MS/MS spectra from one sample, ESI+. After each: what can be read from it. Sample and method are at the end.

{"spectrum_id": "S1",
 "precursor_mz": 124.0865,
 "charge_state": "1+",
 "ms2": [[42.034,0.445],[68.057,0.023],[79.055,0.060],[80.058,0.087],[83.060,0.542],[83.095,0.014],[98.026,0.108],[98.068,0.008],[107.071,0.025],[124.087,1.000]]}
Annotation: The ion is C6H10N3+. Estimated probability 1.00. Observed at 57.1 min.
Peak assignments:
- 124.087 C6H10N3+ (precursor)
- 83.060 C4H7N2+ (C2H3N lost)
- 42.034 C2H4N+ (C4H6N2 lost)

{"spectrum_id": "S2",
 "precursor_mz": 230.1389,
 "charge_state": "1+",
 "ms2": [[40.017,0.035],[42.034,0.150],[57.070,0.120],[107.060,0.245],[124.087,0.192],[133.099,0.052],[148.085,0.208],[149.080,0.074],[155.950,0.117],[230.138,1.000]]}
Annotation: The ion is C12H16N5+. Estimated probability 0.94. Observed at 55.3 min.
Peak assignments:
- 230.138 C12H16N5+ (precursor)
- 124.087 C6H10N3+
- 107.060 C6H7N2+
- 57.070 C4H9+
- 42.034 C2H4N+
- 40.017 C2H2N+

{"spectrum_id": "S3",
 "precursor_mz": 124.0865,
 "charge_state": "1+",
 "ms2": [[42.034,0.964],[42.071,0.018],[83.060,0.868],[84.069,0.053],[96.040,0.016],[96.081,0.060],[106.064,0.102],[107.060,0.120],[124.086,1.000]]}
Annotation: The ion is C6H10N3+. Estimated probability 1.00. Observed at 55.5 min.
Peak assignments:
- 124.086 C6H10N3+ (precursor)
- 107.060 C6H7N2+ (NH3 lost)
- 83.060 C4H7N2+ (C2H3N lost)
- 42.034 C2H4N+ (C4H6N2 lost)

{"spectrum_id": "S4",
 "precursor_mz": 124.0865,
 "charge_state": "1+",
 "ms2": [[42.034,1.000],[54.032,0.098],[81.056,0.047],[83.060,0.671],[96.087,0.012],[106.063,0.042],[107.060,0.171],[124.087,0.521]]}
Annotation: The ion is C6H10N3+. Estimated probability 1.00. Observed at 56.6 min.
Peak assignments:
- 124.087 C6H10N3+ (precursor)
- 107.060 C6H7N2+ (NH3 lost)
- 83.060 C4H7N2+ (C2H3N lost)
- 42.034 C2H4N+ (C4H6N2 lost)

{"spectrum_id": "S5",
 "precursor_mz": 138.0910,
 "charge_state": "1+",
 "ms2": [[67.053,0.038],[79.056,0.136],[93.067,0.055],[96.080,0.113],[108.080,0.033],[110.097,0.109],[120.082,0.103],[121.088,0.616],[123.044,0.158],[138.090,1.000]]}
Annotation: The ion is C8H12NO+. Estimated probability 1.00. Observed at 56.4 min.
Chance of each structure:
- 2,4,5-trimethyl-1-oxidopyridin-1-ium, Cc1cc(C)[n+]([O-])cc1C as [M+H]+: 5%
- 1-hydroxy-2,3,4-trimethylpyridin-1-ium, Cc1cc[n+](O)c(C)c1C as [M]+: 5%
- 2,4,6-Trimethylpyridine 1-oxide, Cc1cc(C)[n+]([O-])c(C)c1 as [M+H]+: 4%
- something else: 86%
Peak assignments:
- 138.090 C8H12NO+ (precursor)
- 110.097 C7H12N+ (CO lost)
- 108.080 C7H10N+ (CH2O lost)
- 96.080 C6H10N+ (C2H2O lost)

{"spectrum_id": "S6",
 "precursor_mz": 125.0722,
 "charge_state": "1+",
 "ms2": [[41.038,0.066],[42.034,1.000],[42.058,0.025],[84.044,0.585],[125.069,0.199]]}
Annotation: The ion is C6H9N2O+. Estimated probability 0.91. Observed at 56.0 min.
Peak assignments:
- 84.044 C4H6NO+ (C2H3N lost)
- 42.034 C2H4N+ (C4H5NO lost)
- 41.038 C3H5+ (C3H4N2O lost)

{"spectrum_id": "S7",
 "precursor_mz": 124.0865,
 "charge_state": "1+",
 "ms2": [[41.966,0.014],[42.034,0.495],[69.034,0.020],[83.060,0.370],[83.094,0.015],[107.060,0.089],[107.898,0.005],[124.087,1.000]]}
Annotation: The ion is C6H10N3+. Estimated probability 1.00. Observed at 57.7 min.
Peak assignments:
- 124.087 C6H10N3+ (precursor)
- 107.060 C6H7N2+ (NH3 lost)
- 83.060 C4H7N2+ (C2H3N lost)
- 42.034 C2H4N+ (C4H6N2 lost)

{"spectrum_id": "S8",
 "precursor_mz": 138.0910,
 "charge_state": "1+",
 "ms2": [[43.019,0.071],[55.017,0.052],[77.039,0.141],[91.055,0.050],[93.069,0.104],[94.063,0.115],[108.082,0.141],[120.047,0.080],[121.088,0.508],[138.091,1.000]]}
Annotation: The ion is C8H12NO+. Estimated probability 1.00. Observed at 55.3 min.
Chance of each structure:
- 1-hydroxy-3,4,5-trimethylpyridin-1-ium, Cc1c[n+](O)cc(C)c1C as [M]+: 12%
- 1-hydroxy-2,4,6-trimethylpyridin-1-ium, Cc1cc(C)[n+](O)c(C)c1 as [M]+: 12%
- 1-hydroxy-2,3,5-trimethylpyridin-1-ium, Cc1cc(C)c(C)[n+](O)c1 as [M]+: 4%
- 2,3,4-trimethyl-1-oxidopyridin-1-ium, Cc1cc[n+]([O-])c(C)c1C as [M+H]+: 3%
- something else: 69%
Peak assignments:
- 138.091 C8H12NO+ (precursor)
- 108.082 C7H10N+ (CH2O lost)
- 93.069 C7H9+ (CH3NO lost)
- 91.055 C7H7+ (CH5NO lost)
- 77.039 C6H5+ (C2H7NO lost)
- 55.017 C3H3O+ (C5H9N lost)
- 43.019 C2H3O+ (C6H9N lost)

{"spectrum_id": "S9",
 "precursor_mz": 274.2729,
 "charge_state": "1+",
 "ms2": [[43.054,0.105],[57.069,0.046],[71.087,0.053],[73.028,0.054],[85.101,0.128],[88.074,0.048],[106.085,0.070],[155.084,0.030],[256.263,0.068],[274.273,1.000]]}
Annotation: The ion is C16H36NO2+. Estimated probability 1.00. Observed at 57.6 min.
Peak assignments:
- 274.273 C16H36NO2+ (precursor)
- 256.263 C16H34NO+ (H2O lost)
- 85.101 C6H13+
- 73.028 C3H5O2+
- 71.087 C5H11+
- 57.069 C4H9+
- 43.054 C3H7+

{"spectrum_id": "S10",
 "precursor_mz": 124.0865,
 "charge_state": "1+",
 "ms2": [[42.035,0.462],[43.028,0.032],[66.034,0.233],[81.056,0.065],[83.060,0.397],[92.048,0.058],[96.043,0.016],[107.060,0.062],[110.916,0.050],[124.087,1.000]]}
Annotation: The ion is C6H10N3+. Estimated probability 1.00. Observed at 57.1 min.
Peak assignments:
- 124.087 C6H10N3+ (precursor)
- 107.060 C6H7N2+ (NH3 lost)
- 83.060 C4H7N2+ (C2H3N lost)
- 66.034 C4H4N+ (C2H6N2 lost)
- 42.035 C2H4N+ (C4H6N2 lost)

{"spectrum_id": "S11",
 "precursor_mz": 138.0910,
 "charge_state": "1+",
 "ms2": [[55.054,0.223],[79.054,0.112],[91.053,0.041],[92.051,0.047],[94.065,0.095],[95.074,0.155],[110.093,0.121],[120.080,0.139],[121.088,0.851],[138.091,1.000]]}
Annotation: The ion is C8H12NO+. Estimated probability 1.00. Observed at 57.5 min.
Chance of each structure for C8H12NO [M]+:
- 1-hydroxy-3,4,5-trimethylpyridin-1-ium, Cc1c[n+](O)cc(C)c1C: 19%
- 1-hydroxy-2,3,6-trimethylpyridin-1-ium, Cc1ccc(C)[n+](O)c1C: 17%
- 1-hydroxy-2,3,4-trimethylpyridin-1-ium, Cc1cc[n+](O)c(C)c1C: 13%
- 1-hydroxy-2,4,6-trimethylpyridin-1-ium, Cc1cc(C)[n+](O)c(C)c1: 11%
- 1-hydroxy-2,4,5-trimethylpyridin-1-ium, Cc1cc(C)[n+](O)cc1C: 4%
- something else: 36%
Peak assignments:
- 138.091 C8H12NO+ (precursor)
- 120.080 C8H10N+ (H2O lost)
- 94.065 C6H8N+ (C2H4O lost)
- 79.054 C6H7+ (C2H5NO lost)
- 55.054 C4H7+ (C4H5NO lost)

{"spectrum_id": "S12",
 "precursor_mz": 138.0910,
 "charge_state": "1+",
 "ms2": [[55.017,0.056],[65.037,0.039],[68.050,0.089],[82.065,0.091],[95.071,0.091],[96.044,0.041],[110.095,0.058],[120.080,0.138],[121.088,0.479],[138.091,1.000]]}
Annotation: The ion is C8H12NO+. Estimated probability 1.00. Observed at 57.5 min.
Chance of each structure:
- 2,4,6-Trimethylpyridine 1-oxide, Cc1cc(C)[n+]([O-])c(C)c1 as [M+H]+: 24%
- 1-hydroxy-2,4,5-trimethylpyridin-1-ium, Cc1cc(C)[n+](O)cc1C as [M]+: 13%
- 1-hydroxy-2,3,6-trimethylpyridin-1-ium, Cc1ccc(C)[n+](O)c1C as [M]+: 9%
- 1-hydroxy-2,3,4-trimethylpyridin-1-ium, Cc1cc[n+](O)c(C)c1C as [M]+: 7%
- 2,3,5-trimethyl-1-oxidopyridin-1-ium, Cc1cc(C)c(C)[n+]([O-])c1 as [M+H]+: 4%
- something else: 43%
Peak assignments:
- 138.091 C8H12NO+ (precursor)
- 120.080 C8H10N+ (H2O lost)
- 110.095 C7H12N+ (CO lost)
- 96.044 C5H6NO+ (C3H6 lost)
- 82.065 C5H8N+ (C3H4O lost)
- 68.050 C4H6N+ (C4H6O lost)
- 55.017 C3H3O+ (C5H9N lost)

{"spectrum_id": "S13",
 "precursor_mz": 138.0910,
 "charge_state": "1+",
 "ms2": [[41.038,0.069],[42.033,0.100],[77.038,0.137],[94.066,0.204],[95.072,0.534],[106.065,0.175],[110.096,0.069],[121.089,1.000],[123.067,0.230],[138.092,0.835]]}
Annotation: Ion C8H12NO+, likely [M+H]+ of C8H11NO; structure open. Estimated probability 0.72. Observed at 55.3 min.
Chance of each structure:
- 2,4,6-Trimethylpyridine 1-oxide, Cc1cc(C)[n+]([O-])c(C)c1 as [M+H]+: 25%
- 1-hydroxy-2,4,5-trimethylpyridin-1-ium, Cc1cc(C)[n+](O)cc1C as [M]+: 13%
- 1-hydroxy-2,3,6-trimethylpyridin-1-ium, Cc1ccc(C)[n+](O)c1C as [M]+: 9%
- 1-hydroxy-2,3,4-trimethylpyridin-1-ium, Cc1cc[n+](O)c(C)c1C as [M]+: 7%
- 2,3,5-trimethyl-1-oxidopyridin-1-ium, Cc1cc(C)c(C)[n+]([O-])c1 as [M+H]+: 4%
- something else: 42%
Peak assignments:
- 138.092 C8H12NO+ (precursor)
- 110.096 C7H12N+ (CO lost)
- 106.065 C7H8N+ (CH4O lost)
- 94.066 C6H8N+ (C2H4O lost)
- 77.038 C6H5+ (C2H7NO lost)
- 42.033 C2H4N+ (C6H8O lost)
- 41.038 C3H5+ (C5H7NO lost)

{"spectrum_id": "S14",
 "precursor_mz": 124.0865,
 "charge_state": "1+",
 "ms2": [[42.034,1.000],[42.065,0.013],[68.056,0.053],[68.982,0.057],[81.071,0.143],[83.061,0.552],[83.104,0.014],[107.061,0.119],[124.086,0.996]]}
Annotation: The ion is C6H10N3+. Estimated probability 1.00. Observed at 55.5 min.
Peak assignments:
- 124.086 C6H10N3+ (precursor)
- 107.061 C6H7N2+ (NH3 lost)
- 83.061 C4H7N2+ (C2H3N lost)
- 42.034 C2H4N+ (C4H6N2 lost)

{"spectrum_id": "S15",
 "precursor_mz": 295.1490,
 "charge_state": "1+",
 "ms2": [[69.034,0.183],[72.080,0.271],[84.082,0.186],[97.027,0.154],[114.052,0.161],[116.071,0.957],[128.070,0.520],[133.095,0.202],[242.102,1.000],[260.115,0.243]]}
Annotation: Ion C11H23N2O7+, likely [M+H]+ of C11H22N2O7; structure open. Class: Carboxylic acids and derivatives. Estimated probability 0.93. Observed at 57.7 min.
Chance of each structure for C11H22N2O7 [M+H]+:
- NCCCC(NCC(=O)C(O)C(O)C(O)CO)C(=O)O: 18%
- NC(CCCNCC(=O)C(O)C(O)C(O)CO)C(=O)O (in silico): 8%
- something else: 74%
Peak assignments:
- 260.115 C11H18NO6+ (H2O + NH3 lost)
- 242.102 C11H16NO5+ (2 H2O + NH3 lost)
- 128.070 C6H10NO2+
- 116.071 C5H10NO2+
- 84.082 C5H10N+
- 72.080 C4H10N+
- 69.034 C4H5O+

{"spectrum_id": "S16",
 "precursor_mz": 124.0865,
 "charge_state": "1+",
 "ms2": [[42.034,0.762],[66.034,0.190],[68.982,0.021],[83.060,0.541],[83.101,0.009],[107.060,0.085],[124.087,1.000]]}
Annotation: The ion is C6H10N3+. Estimated probability 1.00. Observed at 56.1 min.
Peak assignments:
- 124.087 C6H10N3+ (precursor)
- 107.060 C6H7N2+ (NH3 lost)
- 83.060 C4H7N2+ (C2H3N lost)
- 66.034 C4H4N+ (C2H6N2 lost)
- 42.034 C2H4N+ (C4H6N2 lost)

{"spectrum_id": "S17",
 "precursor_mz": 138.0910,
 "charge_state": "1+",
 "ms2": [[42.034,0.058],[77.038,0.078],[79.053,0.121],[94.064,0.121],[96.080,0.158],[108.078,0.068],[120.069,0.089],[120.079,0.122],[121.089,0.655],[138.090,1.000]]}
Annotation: Ion C8H12NO+, likely [M+H]+ of C8H11NO; structure open. Estimated probability 0.72. Observed at 56.4 min.
Chance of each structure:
- 2,4,6-Trimethylpyridine 1-oxide, Cc1cc(C)[n+]([O-])c(C)c1 as [M+H]+: 25%
- 1-hydroxy-2,4,5-trimethylpyridin-1-ium, Cc1cc(C)[n+](O)cc1C as [M]+: 13%
- 1-hydroxy-2,3,6-trimethylpyridin-1-ium, Cc1ccc(C)[n+](O)c1C as [M]+: 9%
- 1-hydroxy-2,3,4-trimethylpyridin-1-ium, Cc1cc[n+](O)c(C)c1C as [M]+: 7%
- 2,3,5-trimethyl-1-oxidopyridin-1-ium, Cc1cc(C)c(C)[n+]([O-])c1 as [M+H]+: 4%
- something else: 42%
Peak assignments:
- 138.090 C8H12NO+ (precursor)
- 120.079 C8H10N+ (H2O lost)
- 96.080 C6H10N+ (C2H2O lost)
- 94.064 C6H8N+ (C2H4O lost)
- 79.053 C6H7+ (C2H5NO lost)
- 77.038 C6H5+ (C2H7NO lost)
- 42.034 C2H4N+ (C6H8O lost)

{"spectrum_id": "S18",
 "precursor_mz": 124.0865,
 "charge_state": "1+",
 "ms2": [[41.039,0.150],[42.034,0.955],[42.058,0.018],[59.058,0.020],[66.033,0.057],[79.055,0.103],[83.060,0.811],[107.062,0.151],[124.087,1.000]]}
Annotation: The ion is C6H10N3+. Estimated probability 1.00. Observed at 56.1 min.
Peak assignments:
- 124.087 C6H10N3+ (precursor)
- 83.060 C4H7N2+ (C2H3N lost)
- 66.033 C4H4N+ (C2H6N2 lost)
- 42.034 C2H4N+ (C4H6N2 lost)
- 41.039 C3H5+ (C3H5N3 lost)

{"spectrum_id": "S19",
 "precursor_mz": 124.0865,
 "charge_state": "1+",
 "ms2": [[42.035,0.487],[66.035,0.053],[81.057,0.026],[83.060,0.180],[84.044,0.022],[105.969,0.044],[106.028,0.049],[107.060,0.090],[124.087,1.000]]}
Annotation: The ion is C6H10N3+. Estimated probability 1.00. Observed at 56.6 min.
Peak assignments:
- 124.087 C6H10N3+ (precursor)
- 107.060 C6H7N2+ (NH3 lost)
- 83.060 C4H7N2+ (C2H3N lost)
- 66.035 C4H4N+ (C2H6N2 lost)
- 42.035 C2H4N+ (C4H6N2 lost)

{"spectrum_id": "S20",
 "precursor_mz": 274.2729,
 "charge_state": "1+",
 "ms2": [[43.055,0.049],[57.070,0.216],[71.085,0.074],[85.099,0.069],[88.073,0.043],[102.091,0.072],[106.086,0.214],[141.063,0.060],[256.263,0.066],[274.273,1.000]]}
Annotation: Ion C16H36NO2+, likely [M+H]+ of C16H35NO2; structure open. Estimated probability 0.82. Observed at 55.9 min.
Chance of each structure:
- Lauryldiethanolamine, CCCCCCCCCCCCN(CCO)CCO as [M+H]+: 13%
- Palmitic acid, CCCCCCCCCCCCCCCC(=O)O as [M+NH4]+: 6%
- something else: 81%
Peak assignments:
- 274.273 C16H36NO2+ (precursor)
- 256.263 C16H34NO+ (H2O lost)
- 106.086 C4H12NO2+
- 102.091 C5H12NO+
- 71.085 C5H11+
- 57.070 C4H9+
- 43.055 C3H7+

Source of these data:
Organism: Homo sapiens
Instrument: 6545 Q-TOF LC/MS
Project: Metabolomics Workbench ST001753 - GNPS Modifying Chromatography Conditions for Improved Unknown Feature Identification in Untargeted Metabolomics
